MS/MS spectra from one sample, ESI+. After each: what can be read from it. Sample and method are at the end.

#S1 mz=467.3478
strong (>30%): 414.3007 [C26H40NO3+ (2 H2O + NH3 lost)] 432.3100 [C26H42NO4+ (H2O + NH3 lost)] 450.3208 [C26H44NO5+ (NH3 lost)]
medium (5-30%): 321.2583 [C24H33+] 339.2699 [C24H35O+] 467.3462 [C26H47N2O5+ precursor]
Assignment: Formula C26H43NO5, ion [M+NH4]+. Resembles Glycoursodeoxycholic acid (CC(CCC(=O)NCC(=O)O)C1CCC2C3C(O)CC4CC(O)CCC4(C)C3CCC12C) but not peak for peak; possibly an isomer. Retention time: 0.4 min.

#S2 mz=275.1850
strong (>30%): 171.1014 [C9H15O3+] 257.1748 [C14H25O4+ (H2O lost)] 275.1845 [C14H27O5+ precursor]
medium (5-30%): 97.1022 [C7H13+] 125.0961 [C8H13O+]
weak (<5%): 55.0571 83.0862 [C6H11+] 239.1645 [C14H23O3+ (2 H2O lost)]
Assignment: C14H27O5+; most likely C14H26O5 as [M+H]+. No structure assigned. Likely class: Hydroxy acids and derivatives. Confidence 0.99. Retention time: 0.4 min.
Possible structures for C14H26O5 [M+H]+ (probability): neopentyl glycol azelate, CC(C)(CO)COC(=O)CCCCCCCC(=O)O: 45% | 9-(5-hydroxypentoxy)-9-oxononanoic acid, O=C(O)CCCCCCCC(=O)OCCCCCO: 12% | other: 43%

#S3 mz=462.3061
strong (>30%): 257.1746 [C14H25O4+] 427.2676 [C23H39O7+ (H2O + NH3 lost)] 445.2780 [C23H41O8+ (NH3 lost)]
medium (5-30%): 171.1011 [C9H15O3+] 462.3058 [C23H44NO8+ precursor]
Assignment: C23H44NO8+; most likely C23H40O8 as [M+NH4]+. No structure assigned. Confidence 0.99. Retention time: 0.5 min.
Possible structures for C23H40O8 [M+NH4]+ (probability): CC(C)(COC(=O)CCCCCCCC(=O)O)COC(=O)CCCCCCCC(=O)O (in silico): 7% | O=C(O)CCCCCCCC(=O)OCCCCCOC(=O)CCCCCCCC(=O)O (in silico): 7% | other: 86%

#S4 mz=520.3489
strong (>30%): 485.3105 [C26H45O8+ (H2O + NH3 lost)] 520.3453 [C26H50NO9+ precursor]
medium (5-30%): 171.1007 [C9H15O3+] 229.1426 [C12H21O4+] 257.1740 [C14H25O4+] 315.2170 [C17H31O5+] 427.2687 [C23H39O7+ (C3H11NO2 lost)] 438.1978 503.3221 [C26H47O9+ (NH3 lost)]
weak (<5%): 399.2405
Assignment: C26H50NO9+; most likely C26H46O9 as [M+NH4]+. No structure assigned. Confidence 0.97. Retention time: 0.6 min.
Possible structures for C26H46O9 [M+NH4]+ (probability): O=C(O)CCCCCCCC(=O)OCCCCCOC(=O)CCCCCCCC(=O)OCCCO (in silico): 15% | other: 85%

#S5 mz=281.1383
strong (>30%): 107.0868 133.0658 [C9H9O+] 135.0807 [C9H11O+] 281.1401 [C15H21O5+ precursor]
medium (5-30%): 69.0357 83.0520 91.0544 [C7H7+] 105.0717 119.0863 [C9H11+] 129.0554 [C6H9O3+] 147.0662 [C6H11O4+] 263.1288 [C15H19O4+ (H2O lost)]
weak (<5%): 61.0333 85.0302 111.0436 [C6H7O2+]
Assignment: Ion formula C15H21O5+; adduct and structure open. Confidence 0.99. Retention time: 0.7 min.

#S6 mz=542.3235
strong (>30%): 230.2471 [C14H32NO+] 542.3261 [C28H49NO7P+ precursor]
medium (5-30%): 184.0734 [C5H15NO4P+] 469.1172 525.1811 525.3975
weak (<5%): 59.0531 100.1137 119.0870 159.1363 173.1521 327.2010 413.0565 524.3210
Assignment: [M+H]+ of LPC 20:5, C28H48NO7P (rule-based lipid annotation). The chain is known only by its carbons and double bonds. Retention time: 1.0 min.

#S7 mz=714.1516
strong (>30%): 654.1305 [C19H32N3O20S+ (C2H4O2 lost)] 714.1500 [C21H36N3O22S+ precursor]
medium (5-30%): 610.1378 672.1395 [C19H34N3O21S+ (C2H2O lost)]
Assignment: C21H36N3O22S+ fits the precursor and fragments; [M+H]+ of C21H35N3O22S. Structure not assigned. Retention time: 1.0 min.

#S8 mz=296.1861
strong (>30%): 149.0235 [C8H5O3+]
medium (5-30%): 205.0866 279.1606 [C16H23O4+ (NH3 lost)]
Assignment: Ion formula C16H26NO4+; adduct and structure open. Confidence 1.00. Retention time: 1.1 min.

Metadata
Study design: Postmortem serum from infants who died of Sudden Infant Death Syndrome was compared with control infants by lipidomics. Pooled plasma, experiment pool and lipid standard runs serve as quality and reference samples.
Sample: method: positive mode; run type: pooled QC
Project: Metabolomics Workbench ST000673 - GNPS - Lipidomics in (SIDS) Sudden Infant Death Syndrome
Keywords: Metabolomics Workbench, ST000673, MS analysis
